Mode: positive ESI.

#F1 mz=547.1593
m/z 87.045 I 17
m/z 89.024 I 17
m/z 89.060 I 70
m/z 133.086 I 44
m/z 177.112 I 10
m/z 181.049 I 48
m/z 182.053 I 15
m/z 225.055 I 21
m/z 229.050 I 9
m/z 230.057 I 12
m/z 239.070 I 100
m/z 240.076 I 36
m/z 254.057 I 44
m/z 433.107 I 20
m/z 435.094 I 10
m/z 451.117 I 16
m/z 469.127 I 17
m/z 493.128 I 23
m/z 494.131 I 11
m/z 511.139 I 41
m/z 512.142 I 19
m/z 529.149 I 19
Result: Likely formula C30H26O10 ([M+H]+, ion C30H27O10+). Retention time: 2.9 min.
Assigned peaks: 529.149 C30H25O9+ loss of H2O; 511.139 C30H23O8+ loss of 2 H2O; 493.128 C30H21O7+ loss of 3 H2O; 469.127 C28H21O7+ loss of C2H6O3; 451.117 C28H19O6+ loss of C2H8O4; 433.107 C28H17O5+ loss of C2H10O5; 254.057 C15H10O4+•; 239.070 C15H11O3+; 230.057 C13H10O4+•; 229.050 C13H9O4+; 225.055 C14H9O3+; 181.049 C9H9O4+; 89.060 C4H9O2+; 89.024 C3H5O3+; 87.045 C4H7O2+

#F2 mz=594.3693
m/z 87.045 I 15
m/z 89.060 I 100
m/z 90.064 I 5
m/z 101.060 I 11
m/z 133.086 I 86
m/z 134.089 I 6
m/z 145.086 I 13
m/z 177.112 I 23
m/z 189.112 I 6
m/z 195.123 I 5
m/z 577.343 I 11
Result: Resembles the [M+NH4]+ spectrum of dodecaethylene glycol (OCCOCCOCCOCCOCCOCCOCCOCCOCCOCCOCCOCCO, m/z 564.3590); the precursor differs by +CH2O. That gives C25H52O14 ([M+NH4]+). The formula is firmer than the structure. Retention time: 2.3 min.
Assigned peaks: 577.343 C25H53O14+ loss of NH3; 89.060 C4H9O2+; 87.045 C4H7O2+

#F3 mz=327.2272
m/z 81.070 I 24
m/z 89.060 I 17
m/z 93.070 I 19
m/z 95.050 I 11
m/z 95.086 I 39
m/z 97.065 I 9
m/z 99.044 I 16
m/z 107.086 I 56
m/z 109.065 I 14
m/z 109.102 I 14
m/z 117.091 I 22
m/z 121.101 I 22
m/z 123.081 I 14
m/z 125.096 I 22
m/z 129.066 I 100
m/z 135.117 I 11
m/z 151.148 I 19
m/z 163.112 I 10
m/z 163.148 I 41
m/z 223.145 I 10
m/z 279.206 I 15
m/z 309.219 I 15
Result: The ion is C17H31N2O4+. Retention time: 2.8 min.
Assigned peaks: 279.206 C16H27N2O2+ loss of CH4O2; 223.145 C12H19N2O2+ loss of C5H12O2; 163.148 C12H19+ loss of C5H12N2O4; 163.112 C11H15O+ loss of C6H16N2O3; 151.148 C11H19+ loss of C6H12N2O4; 135.117 C10H15+ loss of C7H16N2O4; 129.066 C5H9N2O2+ loss of C12H22O2; 125.096 C8H13O+; 123.081 C8H11O+; 121.101 C9H13+; 117.091 C6H13O2+; 109.102 C8H13+; 109.065 C7H9O+; 107.086 C8H11+; 99.044 C5H7O2+; 97.065 C6H9O+; 95.086 C7H11+; 95.050 C6H7O+; 93.070 C7H9+; 81.070 C6H9+

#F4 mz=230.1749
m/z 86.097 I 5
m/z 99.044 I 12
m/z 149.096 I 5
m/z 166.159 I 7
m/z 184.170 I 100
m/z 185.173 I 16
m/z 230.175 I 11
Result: Likely formula C12H23NO3 ([M+H]+, ion C12H24NO3+). Retention time: 2.4 min.
Assigned peaks: 230.175 C12H24NO3+ precursor; 184.170 C11H22NO+ loss of CH2O2; 166.159 C11H20N+ loss of CH2O2 + H2O; 149.096 C10H13O+ loss of C2H11NO2; 99.044 C5H7O2+ loss of C7H17NO; 86.097 C5H12N+ loss of C7H12O3

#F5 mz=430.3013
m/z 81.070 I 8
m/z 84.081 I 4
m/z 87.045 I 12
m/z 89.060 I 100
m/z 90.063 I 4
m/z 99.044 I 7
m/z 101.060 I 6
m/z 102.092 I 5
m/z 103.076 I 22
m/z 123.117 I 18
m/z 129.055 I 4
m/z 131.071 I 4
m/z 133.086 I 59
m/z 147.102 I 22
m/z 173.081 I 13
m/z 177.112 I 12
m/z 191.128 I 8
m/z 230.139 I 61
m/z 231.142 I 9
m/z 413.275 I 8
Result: The ion is C19H44NO9+. Retention time: 2.7 min.
Assigned peaks: 413.275 C19H41O9+ loss of NH3; 230.139 C11H20NO4+; 191.128 C9H19O4+; 173.081 C8H13O4+; 147.102 C7H15O3+; 131.071 C6H11O3+; 129.055 C6H9O3+; 123.117 C9H15+; 103.076 C5H11O2+; 101.060 C5H9O2+; 99.044 C5H7O2+; 89.060 C4H9O2+; 87.045 C4H7O2+; 81.070 C6H9+

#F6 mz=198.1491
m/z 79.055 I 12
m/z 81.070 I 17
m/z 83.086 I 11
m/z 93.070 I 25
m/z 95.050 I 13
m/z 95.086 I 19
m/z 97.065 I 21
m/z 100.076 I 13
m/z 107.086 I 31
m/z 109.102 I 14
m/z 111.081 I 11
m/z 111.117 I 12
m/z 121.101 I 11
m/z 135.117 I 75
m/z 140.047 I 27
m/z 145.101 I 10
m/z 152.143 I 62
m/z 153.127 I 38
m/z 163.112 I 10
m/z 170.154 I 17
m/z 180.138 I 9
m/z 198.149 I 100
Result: The ion is C11H20NO2+. Retention time: 3.1 min.
Assigned peaks: 198.149 C11H20NO2+ precursor; 180.138 C11H18NO+ loss of H2O; 170.154 C10H20NO+ loss of CO; 163.112 C11H15O+ loss of H2O + NH3; 153.127 C10H17O+ loss of CH3NO; 152.143 C10H18N+ loss of CH2O2; 145.101 C11H13+ loss of 2 H2O + NH3; 135.117 C10H15+ loss of CH5NO2; 121.101 C9H13+ loss of C2H7NO2; 111.117 C8H15+ loss of C3H5NO2; 111.081 C7H11O+ loss of C4H9NO; 109.102 C8H13+ loss of C3H7NO2; 107.086 C8H11+ loss of C3H9NO2; 100.076 C5H10NO+ loss of C6H10O; 97.065 C6H9O+ loss of C5H11NO; 95.086 C7H11+ loss of C4H9NO2; 95.050 C6H7O+ loss of C5H13NO; 93.070 C7H9+ loss of C4H11NO2; 83.086 C6H11+ loss of C5H9NO2; 81.070 C6H9+ loss of C5H11NO2; 79.055 C6H7+ loss of C5H13NO2

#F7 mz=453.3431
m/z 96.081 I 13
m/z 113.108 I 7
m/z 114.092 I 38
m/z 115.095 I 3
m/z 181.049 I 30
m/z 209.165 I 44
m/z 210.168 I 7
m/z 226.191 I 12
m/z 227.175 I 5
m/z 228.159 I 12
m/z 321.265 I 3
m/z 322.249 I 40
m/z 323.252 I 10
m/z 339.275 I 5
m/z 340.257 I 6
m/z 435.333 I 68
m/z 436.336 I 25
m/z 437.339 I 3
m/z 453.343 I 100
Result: The ion is C24H45N4O4+. Retention time: 2.4 min.
Assigned peaks: 453.343 C24H45N4O4+ precursor; 435.333 C24H43N4O3+ loss of H2O; 339.275 C18H35N4O2+ loss of C6H10O2; 322.249 C18H32N3O2+ loss of C6H13NO2; 321.265 C18H33N4O+ loss of C6H12O3; 228.159 C12H22NO3+; 227.175 C12H23N2O2+; 226.191 C12H24N3O+; 209.165 C12H21N2O+; 181.049 C9H9O4+; 114.092 C6H12NO+; 113.108 C6H13N2+; 96.081 C6H10N+

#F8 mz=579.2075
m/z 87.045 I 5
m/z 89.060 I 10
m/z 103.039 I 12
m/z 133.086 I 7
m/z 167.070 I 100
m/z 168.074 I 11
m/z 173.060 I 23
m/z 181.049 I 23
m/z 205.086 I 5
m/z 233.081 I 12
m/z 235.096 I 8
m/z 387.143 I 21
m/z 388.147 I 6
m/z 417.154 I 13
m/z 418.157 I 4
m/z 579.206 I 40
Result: The ion is C28H35O13+. Retention time: 2.5 min.
Structure candidates for C28H36O14 [M+H-H2O]+, most likely first: COc1cc(C2OCC3(OC4OC(CO)C(O)C(O)C4O)C(c4cc(OC)c(O)c(OC)c4)OCC23)cc(OC)c1O (15%); something else (85%)
Assigned peaks: 579.206 C28H35O13+ precursor; 417.154 C22H25O8+ loss of C6H10O5; 387.143 C21H23O7+ loss of C7H12O6; 235.096 C13H15O4+; 233.081 C13H13O4+; 205.086 C12H13O3+; 181.049 C9H9O4+; 173.060 C11H9O2+; 167.070 C9H11O3+; 103.039 C4H7O3+; 89.060 C4H9O2+; 87.045 C4H7O2+

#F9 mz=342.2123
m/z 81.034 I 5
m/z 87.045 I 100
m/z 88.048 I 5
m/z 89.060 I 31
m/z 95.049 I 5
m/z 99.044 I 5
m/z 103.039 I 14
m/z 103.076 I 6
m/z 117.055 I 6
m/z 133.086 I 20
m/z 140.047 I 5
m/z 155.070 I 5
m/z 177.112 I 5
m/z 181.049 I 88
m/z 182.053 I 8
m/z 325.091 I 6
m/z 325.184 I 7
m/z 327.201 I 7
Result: Likely formula C14H28O8 ([M+NH4]+, ion C14H32NO8+). Retention time: 2.2 min.
Structure candidates for C14H28O8 [M+NH4]+, most likely first: formylmethyl hexaethylene glycol, O=CCOCCOCCOCCOCCOCCOCCO (16%); something else (84%)
Assigned peaks: 181.049 C9H9O4+ loss of C5H23NO4; 155.070 C8H11O3+ loss of C6H21NO5; 117.055 C5H9O3+; 103.076 C5H11O2+; 103.039 C4H7O3+; 99.044 C5H7O2+; 95.049 C6H7O+; 89.060 C4H9O2+; 87.045 C4H7O2+; 81.034 C5H5O+

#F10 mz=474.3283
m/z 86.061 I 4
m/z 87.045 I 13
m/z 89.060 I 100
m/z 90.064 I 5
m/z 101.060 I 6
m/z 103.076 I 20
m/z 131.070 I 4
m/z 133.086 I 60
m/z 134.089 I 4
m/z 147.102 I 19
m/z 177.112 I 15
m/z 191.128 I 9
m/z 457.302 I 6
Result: Likely formula C21H44O10 ([M+NH4]+, ion C21H48NO10+). Class: Organooxygen compounds. Retention time: 2.7 min.
Structure candidates for C21H44O10 [M+NH4]+, most likely first: CCOCCOCCOCCOCCOCCOCCOCCOCCOCCOC (12%); something else (88%)
Assigned peaks: 457.302 C21H45O10+ loss of NH3; 191.128 C9H19O4+; 147.102 C7H15O3+; 131.070 C6H11O3+; 103.076 C5H11O2+; 101.060 C5H9O2+; 89.060 C4H9O2+; 87.045 C4H7O2+

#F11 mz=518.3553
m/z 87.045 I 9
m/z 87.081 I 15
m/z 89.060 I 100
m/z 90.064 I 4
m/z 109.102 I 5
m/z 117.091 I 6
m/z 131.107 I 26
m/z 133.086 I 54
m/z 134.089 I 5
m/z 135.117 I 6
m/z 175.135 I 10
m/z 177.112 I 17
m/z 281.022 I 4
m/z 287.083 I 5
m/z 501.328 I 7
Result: Likely formula C23H48O11 ([M+NH4]+, ion C23H52NO11+). Retention time: 3.1 min.
Structure candidates for C23H48O11 [M+NH4]+, most likely first: CCCOCCOCCOCCOCCOCCOCCOCCOCCOCCOCCO (22%); CC(C)OCCOCCOCCOCCOCCOCCOCCOCCOCCOCCO (18%); something else (60%)
Assigned peaks: 501.328 C23H49O11+ loss of NH3; 175.135 C12H17N+•; 135.117 C10H15+; 131.107 C7H15O2+; 117.091 C6H13O2+; 109.102 C8H13+; 89.060 C4H9O2+; 87.081 C5H11O+; 87.045 C4H7O2+

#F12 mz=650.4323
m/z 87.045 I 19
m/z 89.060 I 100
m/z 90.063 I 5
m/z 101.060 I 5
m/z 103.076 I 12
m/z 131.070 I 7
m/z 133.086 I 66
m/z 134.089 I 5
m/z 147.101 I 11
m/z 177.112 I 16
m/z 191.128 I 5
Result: Likely formula C29H60O14 ([M+NH4]+, ion C29H64NO14+). Retention time: 3.0 min.
Assigned peaks: 191.128 C9H19O4+; 147.101 C7H15O3+; 131.070 C6H11O3+; 103.076 C5H11O2+; 101.060 C5H9O2+; 89.060 C4H9O2+; 87.045 C4H7O2+

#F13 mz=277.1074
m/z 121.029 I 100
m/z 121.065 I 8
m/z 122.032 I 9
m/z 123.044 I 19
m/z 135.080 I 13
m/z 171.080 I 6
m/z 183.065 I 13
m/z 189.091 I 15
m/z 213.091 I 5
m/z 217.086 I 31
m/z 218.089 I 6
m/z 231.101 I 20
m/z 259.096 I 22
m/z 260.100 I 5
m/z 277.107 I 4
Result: Likely formula C15H16O5 ([M+H]+, ion C15H17O5+). Retention time: 3.0 min.
Assigned peaks: 277.107 C15H17O5+ precursor; 259.096 C15H15O4+ loss of H2O; 231.101 C14H15O3+ loss of CH2O2; 217.086 C13H13O3+ loss of C2H4O2; 213.091 C14H13O2+ loss of CH2O2 + H2O; 189.091 C12H13O2+ loss of C3H4O3; 183.065 C9H11O4+ loss of C6H6O; 171.080 C12H11O+ loss of C3H6O4; 123.044 C7H7O2+ loss of C8H10O3; 121.065 C8H9O+ loss of C7H8O4; 121.029 C7H5O2+ loss of C8H12O3

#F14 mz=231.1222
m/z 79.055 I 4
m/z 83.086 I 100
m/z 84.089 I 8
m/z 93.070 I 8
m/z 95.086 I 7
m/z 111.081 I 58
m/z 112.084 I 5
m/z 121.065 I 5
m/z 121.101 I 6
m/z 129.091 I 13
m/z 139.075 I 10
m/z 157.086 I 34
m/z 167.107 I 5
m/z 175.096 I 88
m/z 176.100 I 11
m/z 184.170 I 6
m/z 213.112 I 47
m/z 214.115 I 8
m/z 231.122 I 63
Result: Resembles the [M+H]+ spectrum of Suberyl glycine (O=C(O)CCCCCCC(O)=NCC(=O)O, m/z 232.1179); the precursor differs by +CH -N. So [M+H]+ of C11H18O5. The scaffold is a hypothesis. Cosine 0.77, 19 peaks. Retention time: 2.3 min.
Assigned peaks: 231.122 C11H19O5+ precursor; 213.112 C11H17O4+ loss of H2O; 175.096 C8H15O4+ loss of C3H4O; 167.107 C10H15O2+ loss of CH2O2 + H2O; 157.086 C8H13O3+ loss of C3H6O2; 139.075 C8H11O2+ loss of C3H8O3; 129.091 C7H13O2+ loss of C4H6O3; 111.081 C7H11O+ loss of C4H8O4; 95.086 C7H11+ loss of C4H8O5; 93.070 C7H9+ loss of C4H10O5; 83.086 C6H11+ loss of C5H8O5

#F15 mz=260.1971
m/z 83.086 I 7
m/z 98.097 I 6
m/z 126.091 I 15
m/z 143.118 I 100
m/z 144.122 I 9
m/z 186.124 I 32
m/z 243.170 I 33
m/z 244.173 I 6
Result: The ion is C12H26N3O3+. Retention time: 3.3 min.
Assigned peaks: 243.170 C12H23N2O3+ loss of NH3; 186.124 C8H16N3O2+ loss of C4H10O; 143.118 C7H15N2O+ loss of C5H11NO2; 126.091 C7H12NO+ loss of C5H14N2O2; 98.097 C6H12N+ loss of C6H14N2O3; 83.086 C6H11+ loss of C6H15N3O3

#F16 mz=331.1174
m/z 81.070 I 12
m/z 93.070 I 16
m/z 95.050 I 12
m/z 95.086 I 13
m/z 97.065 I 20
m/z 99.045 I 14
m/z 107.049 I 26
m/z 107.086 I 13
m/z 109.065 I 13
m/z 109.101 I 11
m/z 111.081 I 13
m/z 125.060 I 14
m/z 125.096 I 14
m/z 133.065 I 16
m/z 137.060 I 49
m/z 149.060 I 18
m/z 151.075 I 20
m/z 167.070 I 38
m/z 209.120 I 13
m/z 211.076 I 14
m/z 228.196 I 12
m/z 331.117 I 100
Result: The ion is C18H19O6+. Retention time: 3.4 min.
Assigned peaks: 331.117 C18H19O6+ precursor; 211.076 C14H11O2+ loss of C4H8O4; 167.070 C9H11O3+ loss of C9H8O3; 151.075 C9H11O2+ loss of C9H8O4; 149.060 C9H9O2+ loss of C9H10O4; 137.060 C8H9O2+ loss of C10H10O4; 133.065 C9H9O+ loss of C9H10O5; 125.096 C8H13O+; 125.060 C7H9O2+; 111.081 C7H11O+; 109.101 C8H13+; 109.065 C7H9O+; 107.086 C8H11+; 107.049 C7H7O+; 99.045 C5H7O2+; 97.065 C6H9O+; 95.086 C7H11+; 95.050 C6H7O+; 93.070 C7H9+; 81.070 C6H9+

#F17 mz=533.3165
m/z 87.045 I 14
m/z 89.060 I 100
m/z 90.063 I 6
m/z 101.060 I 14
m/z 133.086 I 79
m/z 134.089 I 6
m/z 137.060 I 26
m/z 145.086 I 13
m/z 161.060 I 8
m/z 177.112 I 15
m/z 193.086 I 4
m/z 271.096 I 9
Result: Likely formula C23H48O13 ([M+H]+, ion C23H49O13+). Retention time: 2.2 min.
Assigned peaks: 271.096 C16H15O4+; 193.086 C11H13O3+; 161.060 C10H9O2+; 145.086 C7H13O3+; 137.060 C8H9O2+; 101.060 C5H9O2+; 89.060 C4H9O2+; 87.045 C4H7O2+

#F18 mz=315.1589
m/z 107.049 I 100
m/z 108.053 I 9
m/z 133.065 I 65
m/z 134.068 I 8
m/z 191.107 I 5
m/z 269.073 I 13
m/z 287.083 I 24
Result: Tentative: Platyphyllonol (C19H22O4, [M+H]+), OC(CCc1ccc(O)cc1)CC(=O)CCc1ccc(O)cc1, or a close isomer. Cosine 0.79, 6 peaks. Retention time: 2.9 min.
Assigned peaks: 133.065 C9H9O+ loss of C10H14O3; 107.049 C7H7O+

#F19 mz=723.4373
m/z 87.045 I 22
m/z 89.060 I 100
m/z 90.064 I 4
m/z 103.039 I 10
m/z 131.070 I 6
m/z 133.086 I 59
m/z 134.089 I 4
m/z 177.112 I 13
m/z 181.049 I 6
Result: [M+H]+ of C32H66O17: HO-PEG16-OH, OCCOCCOCCOCCOCCOCCOCCOCCOCCOCCOCCOCCOCCOCCOCCOCCO. Retention time: 2.7 min.
Structure candidates for C32H66O17 [M+H]+, most likely first: HO-PEG16-OH, OCCOCCOCCOCCOCCOCCOCCOCCOCCOCCOCCOCCOCCOCCOCCOCCO (94%); something else (6%)
Assigned peaks: 181.049 C9H9O4+; 131.070 C6H11O3+; 103.039 C4H7O3+; 89.060 C4H9O2+ (*CCOCCO); 87.045 C4H7O2+

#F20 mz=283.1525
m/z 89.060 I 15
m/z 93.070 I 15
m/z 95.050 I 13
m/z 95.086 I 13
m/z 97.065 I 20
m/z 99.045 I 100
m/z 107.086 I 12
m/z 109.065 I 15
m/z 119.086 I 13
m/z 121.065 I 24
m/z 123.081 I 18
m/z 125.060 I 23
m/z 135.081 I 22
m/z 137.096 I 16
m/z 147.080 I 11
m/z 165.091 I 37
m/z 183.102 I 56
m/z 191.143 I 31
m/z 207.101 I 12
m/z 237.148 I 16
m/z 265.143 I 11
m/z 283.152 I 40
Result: The ion is C15H23O5+. Retention time: 2.8 min.
Structure candidates for C15H22O5 [M+H]+, most likely first: 2,5,8,11,14-Pentadecanepentone, CC(=O)CCC(=O)CCC(=O)CCC(=O)CCC(C)=O (13%); 4,4-bis(2-oxopropyl)nonane-2,5,8-trione, CC(=O)CCC(=O)C(CC(C)=O)(CC(C)=O)CC(C)=O (7%); something else (80%)
Assigned peaks: 283.152 C15H23O5+ precursor; 265.143 C15H21O4+ loss of H2O; 237.148 C14H21O3+ loss of CH2O2; 207.101 C12H15O3+ loss of C3H8O2; 191.143 C13H19O+ loss of C2H4O4; 183.102 C10H15O3+ loss of C5H8O2; 165.091 C10H13O2+ loss of C5H10O3; 147.080 C10H11O+ loss of C5H12O4; 137.096 C9H13O+ loss of C6H10O4; 125.060 C7H9O2+ loss of C8H14O3; 123.081 C8H11O+ loss of C7H12O4; 121.065 C8H9O+ loss of C7H14O4; 119.086 C9H11+ loss of C6H12O5; 109.065 C7H9O+ loss of C8H14O4; 107.086 C8H11+ loss of C7H12O5; 99.045 C5H7O2+ loss of C10H16O3; 97.065 C6H9O+ loss of C9H14O4; 95.086 C7H11+ loss of C8H12O5; 95.050 C6H7O+ loss of C9H16O4; 93.070 C7H9+ loss of C8H14O5; 89.060 C4H9O2+ loss of C11H14O3

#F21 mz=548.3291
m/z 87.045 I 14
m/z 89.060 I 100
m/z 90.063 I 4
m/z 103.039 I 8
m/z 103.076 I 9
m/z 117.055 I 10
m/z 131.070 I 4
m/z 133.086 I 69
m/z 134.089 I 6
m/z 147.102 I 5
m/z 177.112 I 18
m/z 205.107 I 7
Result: Likely formula C23H46O13 ([M+NH4]+, ion C23H50NO13+). Retention time: 2.7 min.
Structure candidates for C23H46O13 [M+NH4]+, most likely first: O=C(O)CCOCCOCCOCCOCCOCCOCCOCCOCCOCCOCCO (20%); COC(=O)COCCOCCOCCOCCOCCOCCOCCOCCOCCOCCO (12%); O=COCCOCCOCCOCCOCCOCCOCCOCCOCCOCCOCCO (in silico) (11%); something else (57%)
Assigned peaks: 205.107 C9H17O5+; 147.102 C7H15O3+; 131.070 C6H11O3+; 117.055 C5H9O3+; 103.076 C5H11O2+; 103.039 C4H7O3+; 89.060 C4H9O2+; 87.045 C4H7O2+

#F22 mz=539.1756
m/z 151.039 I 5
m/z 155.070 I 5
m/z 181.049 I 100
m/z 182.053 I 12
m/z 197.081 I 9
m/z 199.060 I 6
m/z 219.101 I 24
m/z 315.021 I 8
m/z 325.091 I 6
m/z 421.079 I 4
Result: Likely formula C25H30O13 ([M+H]+, ion C25H31O13+). Class: Tannins. Retention time: 2.6 min.
Structure candidates for C25H30O13 [M+H]+, most likely first: COc1cc(C(=O)CCO)ccc1OC1OC(COC(=O)c2cc(OC)c(O)c(OC)c2)C(O)C(O)C1O (in silico) (9%); COc1cc(C(=O)CCOC2OC(COC(=O)c3cc(OC)c(O)c(OC)c3)C(O)C(O)C2O)ccc1O (in silico) (3%); something else (88%)
Assigned peaks: 421.079 C19H17O11+ loss of C6H14O2; 325.091 C15H17O8+; 315.021 C8H11O13+; 219.101 C13H15O3+; 199.060 C9H11O5+; 197.081 C10H13O4+; 181.049 C9H9O4+; 155.070 C8H11O3+; 151.039 C8H7O3+

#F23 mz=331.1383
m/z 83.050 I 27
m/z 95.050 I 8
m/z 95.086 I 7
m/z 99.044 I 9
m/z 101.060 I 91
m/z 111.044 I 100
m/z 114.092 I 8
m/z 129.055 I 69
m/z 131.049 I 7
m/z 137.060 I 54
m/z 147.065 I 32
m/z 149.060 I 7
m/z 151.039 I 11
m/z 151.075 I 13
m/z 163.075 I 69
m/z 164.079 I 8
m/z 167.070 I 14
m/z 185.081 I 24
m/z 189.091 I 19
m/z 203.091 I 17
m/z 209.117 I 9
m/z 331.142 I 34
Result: Likely formula C15H22O8 ([M+H]+, ion C15H23O8+). Retention time: 2.6 min.
Assigned peaks: 331.142 C15H23O8+ precursor; 209.117 C12H17O3+ loss of C3H6O5; 203.091 C9H15O5+ loss of C6H8O3; 189.091 C12H13O2+ loss of C3H10O6; 185.081 C9H13O4+ loss of C6H10O4; 167.070 C9H11O3+ loss of C6H12O5; 163.075 C10H11O2+ loss of C5H12O6; 151.075 C9H11O2+ loss of C6H12O6; 151.039 C8H7O3+ loss of C7H16O5; 149.060 C9H9O2+ loss of C6H14O6; 147.065 C6H11O4+ loss of C9H12O4; 137.060 C8H9O2+ loss of C7H14O6; 131.049 C9H7O+; 129.055 C6H9O3+; 111.044 C6H7O2+; 101.060 C5H9O2+; 99.044 C5H7O2+; 95.086 C7H11+; 95.050 C6H7O+; 83.050 C5H7O+

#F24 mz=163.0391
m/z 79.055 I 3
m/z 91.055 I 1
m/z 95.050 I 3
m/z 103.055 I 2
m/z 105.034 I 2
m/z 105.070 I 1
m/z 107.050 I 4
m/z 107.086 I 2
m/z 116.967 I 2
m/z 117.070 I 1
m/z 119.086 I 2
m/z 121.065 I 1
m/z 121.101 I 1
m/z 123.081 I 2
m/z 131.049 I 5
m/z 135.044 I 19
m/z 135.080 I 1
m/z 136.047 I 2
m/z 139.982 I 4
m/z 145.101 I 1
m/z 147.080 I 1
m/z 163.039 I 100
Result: The ion is C9H7O3+. Retention time: 2.4 min.
Assigned peaks: 163.039 C9H7O3+ precursor; 135.044 C8H7O2+ loss of CO; 107.050 C7H7O+ loss of C2O2; 105.034 C7H5O+ loss of C2H2O2; 91.055 C7H7+ loss of C2O3; 79.055 C6H7+ loss of C3O3

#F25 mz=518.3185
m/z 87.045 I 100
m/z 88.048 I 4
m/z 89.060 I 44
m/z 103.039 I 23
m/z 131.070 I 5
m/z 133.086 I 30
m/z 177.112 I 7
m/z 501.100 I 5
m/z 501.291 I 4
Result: Likely formula C22H44O12 ([M+NH4]+, ion C22H48NO12+). Retention time: 2.7 min.
Structure candidates for C22H44O12 [M+NH4]+, most likely first: CC(=O)OCCOCCOCCOCCOCCOCCOCCOCCOCCOCCO (in silico) (21%); COC(=O)CCOCCOCCOCCOCCOCCOCCOCCOCCOCCO (3%); something else (76%)
Assigned peaks: 501.291 C22H45O12+ loss of NH3; 131.070 C6H11O3+; 103.039 C4H7O3+; 89.060 C4H9O2+; 87.045 C4H7O2+

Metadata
Source given for the study: environmental samples
Acquired on: Q Exactive
Study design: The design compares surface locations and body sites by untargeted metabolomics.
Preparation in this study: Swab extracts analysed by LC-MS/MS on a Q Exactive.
Area: back
Material: car surface swab
Study: MS Human habitat Group 3
Keywords: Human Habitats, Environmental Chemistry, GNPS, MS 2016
